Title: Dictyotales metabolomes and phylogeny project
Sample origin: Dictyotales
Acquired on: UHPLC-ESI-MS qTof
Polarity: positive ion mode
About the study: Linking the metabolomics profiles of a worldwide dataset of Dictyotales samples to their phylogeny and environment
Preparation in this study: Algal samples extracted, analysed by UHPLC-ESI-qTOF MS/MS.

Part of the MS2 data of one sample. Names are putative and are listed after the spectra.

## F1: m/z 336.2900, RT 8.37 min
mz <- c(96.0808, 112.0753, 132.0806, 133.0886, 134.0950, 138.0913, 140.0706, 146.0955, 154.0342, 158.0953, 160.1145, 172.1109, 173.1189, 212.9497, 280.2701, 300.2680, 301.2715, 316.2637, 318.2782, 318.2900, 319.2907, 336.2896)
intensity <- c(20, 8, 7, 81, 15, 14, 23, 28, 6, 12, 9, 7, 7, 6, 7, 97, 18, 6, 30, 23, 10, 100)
label <- c("C6H10N+", "C6H10NO+", "C9H10N+", NA, NA, "C8H12NO+", "C7H10NO2+", "C10H12N+", NA, NA, NA, NA, NA, NA, NA, "C21H34N+ loss of 2 H2O", NA, NA, "C21H36NO+ loss of H2O", NA, NA, "C21H38NO2+ (precursor)")
## F2: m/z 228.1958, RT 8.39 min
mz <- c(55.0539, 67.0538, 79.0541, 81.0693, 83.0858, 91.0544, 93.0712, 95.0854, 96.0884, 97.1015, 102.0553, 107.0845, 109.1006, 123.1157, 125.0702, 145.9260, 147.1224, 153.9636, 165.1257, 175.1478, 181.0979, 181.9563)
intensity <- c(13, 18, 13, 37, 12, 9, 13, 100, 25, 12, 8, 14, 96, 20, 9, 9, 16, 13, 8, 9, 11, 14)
label <- c("C4H7+", "C5H7+", "C6H7+", "C6H9+", "C6H11+", "C7H7+", NA, "C7H11+", NA, "C7H13+", "C4H8NO2+", NA, "C8H13+", NA, NA, NA, NA, NA, NA, "C13H19+ loss of 2 H2O + NH3", NA, NA)
## F3: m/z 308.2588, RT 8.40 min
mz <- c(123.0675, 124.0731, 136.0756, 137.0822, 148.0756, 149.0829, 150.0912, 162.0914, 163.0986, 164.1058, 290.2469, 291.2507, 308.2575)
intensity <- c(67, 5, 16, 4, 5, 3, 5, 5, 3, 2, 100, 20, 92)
label <- c("C7H9NO+•", NA, "C8H10NO+", NA, "C9H10NO+", NA, "C9H12NO+", "C10H12NO+", NA, NA, "C19H32NO+ loss of H2O", NA, "C19H34NO2+ (precursor)")
## F4: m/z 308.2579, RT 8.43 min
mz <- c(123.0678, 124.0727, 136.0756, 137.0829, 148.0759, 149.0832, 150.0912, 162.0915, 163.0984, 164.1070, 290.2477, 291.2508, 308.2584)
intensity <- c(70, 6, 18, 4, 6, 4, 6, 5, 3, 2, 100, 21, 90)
label <- c("C7H9NO+•", NA, "C8H10NO+", NA, "C9H10NO+", NA, "C9H12NO+", "C10H12NO+", NA, NA, "C19H32NO+ loss of H2O", NA, "C19H34NO2+ (precursor)")
## F5: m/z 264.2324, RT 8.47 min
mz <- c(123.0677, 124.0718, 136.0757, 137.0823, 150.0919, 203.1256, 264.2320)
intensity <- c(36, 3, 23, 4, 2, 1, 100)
label <- c("C7H9NO+•", NA, "C8H10NO+", NA, "C9H12NO+", NA, "C17H30NO+ (precursor)")
## F6: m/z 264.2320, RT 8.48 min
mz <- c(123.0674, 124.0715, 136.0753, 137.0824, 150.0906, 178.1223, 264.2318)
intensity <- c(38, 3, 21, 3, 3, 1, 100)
label <- c("C7H9NO+•", NA, "C8H10NO+", NA, "C9H12NO+", NA, "C17H30NO+ (precursor)")
## F7: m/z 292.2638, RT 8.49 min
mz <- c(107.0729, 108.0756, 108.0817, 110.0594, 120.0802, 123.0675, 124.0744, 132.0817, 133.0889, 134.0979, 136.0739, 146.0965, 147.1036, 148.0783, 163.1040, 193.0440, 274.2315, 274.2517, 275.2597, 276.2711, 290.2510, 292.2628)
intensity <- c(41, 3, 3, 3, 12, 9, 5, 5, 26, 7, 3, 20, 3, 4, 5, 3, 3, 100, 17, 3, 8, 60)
label <- c("C7H9N+•", NA, NA, NA, "C8H10N+", NA, NA, "C9H10N+", NA, NA, NA, "C10H12N+", NA, NA, NA, NA, NA, "C19H32N+ loss of H2O", "C19H33N+•", NA, NA, "C19H34NO+ (precursor)")
## F8: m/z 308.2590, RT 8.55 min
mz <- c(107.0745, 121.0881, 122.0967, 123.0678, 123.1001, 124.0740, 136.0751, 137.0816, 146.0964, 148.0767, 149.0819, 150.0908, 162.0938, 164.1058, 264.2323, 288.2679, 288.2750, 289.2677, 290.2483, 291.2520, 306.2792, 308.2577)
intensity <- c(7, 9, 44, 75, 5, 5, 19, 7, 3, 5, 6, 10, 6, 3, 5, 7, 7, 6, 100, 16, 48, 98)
label <- c(NA, NA, "C8H12N+", "C7H9NO+•", NA, NA, "C8H10NO+", NA, NA, NA, NA, "C9H12NO+", NA, NA, "C17H30NO+ loss of C2H4O", NA, NA, NA, "C19H32NO+ loss of H2O", NA, NA, "C19H34NO2+ (precursor)")
## F9: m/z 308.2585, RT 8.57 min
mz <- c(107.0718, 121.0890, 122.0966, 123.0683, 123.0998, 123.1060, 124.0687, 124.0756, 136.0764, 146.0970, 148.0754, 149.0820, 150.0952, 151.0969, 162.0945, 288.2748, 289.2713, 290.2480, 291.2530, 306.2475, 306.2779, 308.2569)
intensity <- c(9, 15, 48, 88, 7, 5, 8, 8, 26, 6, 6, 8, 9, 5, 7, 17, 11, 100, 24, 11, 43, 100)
label <- c(NA, "C8H11N+•", "C8H12N+", "C7H9NO+•", NA, NA, NA, "C7H10NO+", "C8H10NO+", "C10H12N+", "C9H10NO+", NA, NA, NA, NA, NA, NA, "C19H32NO+ loss of H2O", NA, NA, NA, "C19H34NO2+ (precursor)")
## F10: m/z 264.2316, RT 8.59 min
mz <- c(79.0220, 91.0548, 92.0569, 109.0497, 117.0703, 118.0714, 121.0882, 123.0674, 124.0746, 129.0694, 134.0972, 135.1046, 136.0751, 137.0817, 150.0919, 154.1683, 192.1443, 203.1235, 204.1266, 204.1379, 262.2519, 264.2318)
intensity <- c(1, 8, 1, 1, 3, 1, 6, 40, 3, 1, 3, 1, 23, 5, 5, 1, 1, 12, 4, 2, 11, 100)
label <- c(NA, "C7H7+", NA, NA, "C9H9+", NA, "C8H11N+•", "C7H9NO+•", NA, NA, "C9H12N+", NA, "C8H10NO+", NA, "C9H12NO+", NA, NA, NA, NA, NA, NA, "C17H30NO+ (precursor)")
## F11: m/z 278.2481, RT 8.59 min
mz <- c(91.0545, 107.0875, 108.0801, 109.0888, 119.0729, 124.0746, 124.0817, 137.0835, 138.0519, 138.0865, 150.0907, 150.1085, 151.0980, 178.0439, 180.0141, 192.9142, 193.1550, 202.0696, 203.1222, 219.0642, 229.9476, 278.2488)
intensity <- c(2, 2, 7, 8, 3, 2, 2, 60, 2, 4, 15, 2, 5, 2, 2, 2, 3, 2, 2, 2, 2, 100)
label <- c(NA, NA, "C7H10N+", NA, NA, NA, NA, "C8H11NO+•", NA, NA, "C9H12NO+", NA, NA, NA, NA, NA, NA, NA, NA, NA, NA, "C18H32NO+ (precursor)")
## F12: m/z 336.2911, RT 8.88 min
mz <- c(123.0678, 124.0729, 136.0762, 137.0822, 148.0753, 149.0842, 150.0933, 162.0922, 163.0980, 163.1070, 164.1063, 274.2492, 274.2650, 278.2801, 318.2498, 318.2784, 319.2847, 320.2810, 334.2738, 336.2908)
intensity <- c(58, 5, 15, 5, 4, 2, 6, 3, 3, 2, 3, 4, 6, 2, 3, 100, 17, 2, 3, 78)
label <- c("C7H9NO+•", NA, "C8H10NO+", NA, "C9H10NO+", NA, NA, NA, NA, NA, NA, NA, NA, NA, NA, "C21H36NO+ loss of H2O", NA, NA, NA, "C21H38NO2+ (precursor)")
## F13: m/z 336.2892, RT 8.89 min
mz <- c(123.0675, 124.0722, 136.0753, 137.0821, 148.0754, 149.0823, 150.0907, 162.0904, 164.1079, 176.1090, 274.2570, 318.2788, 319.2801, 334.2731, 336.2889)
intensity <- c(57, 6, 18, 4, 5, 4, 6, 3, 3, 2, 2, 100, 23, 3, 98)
label <- c("C7H9NO+•", NA, "C8H10NO+", NA, "C9H10NO+", NA, "C9H12NO+", NA, NA, NA, NA, "C21H36NO+ loss of H2O", NA, NA, "C21H38NO2+ (precursor)")
## F14: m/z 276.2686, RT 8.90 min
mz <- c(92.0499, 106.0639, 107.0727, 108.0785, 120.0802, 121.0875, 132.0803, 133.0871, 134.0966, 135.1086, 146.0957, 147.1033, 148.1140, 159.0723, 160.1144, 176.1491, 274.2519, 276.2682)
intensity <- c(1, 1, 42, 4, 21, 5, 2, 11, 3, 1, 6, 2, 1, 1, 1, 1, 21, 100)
label <- c(NA, NA, "C7H9N+•", NA, "C8H10N+", NA, NA, NA, "C9H12N+", NA, NA, NA, NA, NA, NA, NA, NA, "C19H34N+ (precursor)")
## F15: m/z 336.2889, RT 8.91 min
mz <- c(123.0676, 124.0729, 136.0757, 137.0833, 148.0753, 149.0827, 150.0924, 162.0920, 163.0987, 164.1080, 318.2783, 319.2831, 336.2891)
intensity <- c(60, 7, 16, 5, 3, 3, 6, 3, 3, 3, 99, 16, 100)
label <- c("C7H9NO+•", NA, "C8H10NO+", NA, NA, NA, NA, NA, NA, NA, "C21H36NO+ loss of H2O", NA, "C21H38NO2+ (precursor)")
## F16: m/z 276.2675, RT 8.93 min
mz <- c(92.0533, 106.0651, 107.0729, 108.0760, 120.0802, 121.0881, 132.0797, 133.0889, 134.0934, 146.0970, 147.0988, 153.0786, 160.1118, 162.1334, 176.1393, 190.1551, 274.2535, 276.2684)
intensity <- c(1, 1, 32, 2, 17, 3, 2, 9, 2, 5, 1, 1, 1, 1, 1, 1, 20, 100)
label <- c(NA, NA, "C7H9N+•", NA, "C8H10N+", "C8H11N+•", NA, NA, NA, NA, NA, NA, NA, NA, NA, NA, NA, "C19H34N+ (precursor)")
## F17: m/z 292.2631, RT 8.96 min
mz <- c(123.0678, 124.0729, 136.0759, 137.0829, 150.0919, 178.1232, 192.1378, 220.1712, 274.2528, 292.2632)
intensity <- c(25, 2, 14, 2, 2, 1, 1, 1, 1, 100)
label <- c("C7H9NO+•", NA, "C8H10NO+", NA, "C9H12NO+", NA, NA, NA, NA, "C19H34NO+ (precursor)")
## F18: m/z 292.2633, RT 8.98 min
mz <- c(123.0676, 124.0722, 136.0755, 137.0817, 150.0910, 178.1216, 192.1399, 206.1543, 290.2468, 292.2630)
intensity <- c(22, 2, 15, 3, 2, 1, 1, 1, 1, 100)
label <- c("C7H9NO+•", NA, "C8H10NO+", NA, "C9H12NO+", NA, NA, NA, NA, "C19H34NO+ (precursor)")
## F19: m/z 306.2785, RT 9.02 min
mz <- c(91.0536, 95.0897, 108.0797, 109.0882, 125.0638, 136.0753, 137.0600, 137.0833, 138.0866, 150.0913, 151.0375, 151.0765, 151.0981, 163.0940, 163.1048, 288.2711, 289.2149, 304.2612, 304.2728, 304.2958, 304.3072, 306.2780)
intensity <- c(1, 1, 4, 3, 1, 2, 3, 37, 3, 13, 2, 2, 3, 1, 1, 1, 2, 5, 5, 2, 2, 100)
label <- c(NA, NA, NA, NA, NA, "C8H10NO+", NA, "C8H11NO+•", NA, "C9H12NO+", NA, NA, NA, NA, NA, NA, NA, NA, NA, NA, NA, "C20H36NO+ (precursor)")
## F20: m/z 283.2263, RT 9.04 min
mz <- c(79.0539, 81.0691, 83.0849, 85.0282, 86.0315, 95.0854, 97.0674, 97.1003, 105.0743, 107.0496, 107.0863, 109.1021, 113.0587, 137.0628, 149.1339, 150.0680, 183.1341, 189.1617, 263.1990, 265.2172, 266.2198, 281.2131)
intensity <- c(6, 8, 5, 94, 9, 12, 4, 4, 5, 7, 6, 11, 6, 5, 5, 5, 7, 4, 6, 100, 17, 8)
label <- c("C6H7+", "C6H9+", "C6H11+", "C4H5O2+", NA, "C7H11+", NA, "C7H13+", NA, "C7H7O+", "C8H11+", "C8H13+", "C6H9O2+", NA, NA, NA, NA, NA, NA, "C17H29O2+ loss of H2O", NA, NA)

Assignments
F1 (336.2900): Ion C21H38NO2+, likely [M+H]+ of C21H37NO2; structure open.
F2 (228.1958): Ion formula C13H26NO2+; adduct and structure open.
F3 (308.2588): Ion C19H34NO2+, likely [M+H]+ of C19H33NO2; structure open.
F4 (308.2579): Ion C19H34NO2+, likely [M+H]+ of C19H33NO2; structure open.
F5 (264.2324): Ion C17H30NO+, likely [M+H]+ of C17H29NO; structure open.
Chance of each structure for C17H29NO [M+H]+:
6% CCCCCCCCCCCc1nc(C)ccc1O (in silico)
5% CCCCCCCCCCCc1ccc(O)c(C)n1 (in silico)
89% something else
F6 (264.2320): Ion C17H30NO+, likely [M+H]+ of C17H29NO; structure open.
Chance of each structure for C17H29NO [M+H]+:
6% CCCCCCCCCCCc1nc(C)ccc1O (in silico)
5% CCCCCCCCCCCc1ccc(O)c(C)n1 (in silico)
89% something else
F7 (292.2638): Ion C19H34NO+, likely [M+H]+ of C19H33NO; structure open. Likely class: Pyridines and derivatives.
F8 (308.2590): Ion C19H34NO2+, likely [M+H]+ of C19H33NO2; structure open.
F9 (308.2585): Ion formula C19H34NO2+; adduct and structure open.
F10 (264.2316): Ion C17H30NO+, likely [M+H]+ of C17H29NO; structure open.
Chance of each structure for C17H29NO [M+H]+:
6% CCCCCCCCCCCc1nc(C)ccc1O (in silico)
5% CCCCCCCCCCCc1ccc(O)c(C)n1 (in silico)
89% something else
F11 (278.2481): Ion formula C18H32NO+; adduct and structure open.
Chance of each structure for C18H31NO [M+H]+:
12% 2,3-dimethyl-6-undecyl-1H-pyridin-4-one, CCCCCCCCCCCc1cc(=O)c(C)c(C)[nH]1
88% something else
F12 (336.2911): Ion C21H38NO2+, likely [M+H]+ of C21H37NO2; structure open.
F13 (336.2892): Ion C21H38NO2+, likely [M+H]+ of C21H37NO2; structure open.
F14 (276.2686): Ion formula C19H34N+; adduct and structure open. Likely class: Pyridines and derivatives.
F15 (336.2889): Ion C21H38NO2+, likely [M+H]+ of C21H37NO2; structure open.
F16 (276.2675): Ion formula C19H34N+; adduct and structure open.
F17 (292.2631): Ion C19H34NO+, likely [M+H]+ of C19H33NO; structure open.
Chance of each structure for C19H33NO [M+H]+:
9% CCCCCCCCCCCCCc1nc(C)ccc1O (in silico)
6% CCCCCCCCCCCCCc1ccc(O)c(C)n1 (in silico)
85% something else
F18 (292.2633): Ion C19H34NO+, likely [M+H]+ of C19H33NO; structure open.
Chance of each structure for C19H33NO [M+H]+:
9% CCCCCCCCCCCCCc1nc(C)ccc1O (in silico)
6% CCCCCCCCCCCCCc1ccc(O)c(C)n1 (in silico)
85% something else
F19 (306.2785): Ion C20H36NO+, likely [M+H]+ of C20H35NO; structure open.
F20 (283.2263): Ion formula C17H31O3+; adduct and structure open.
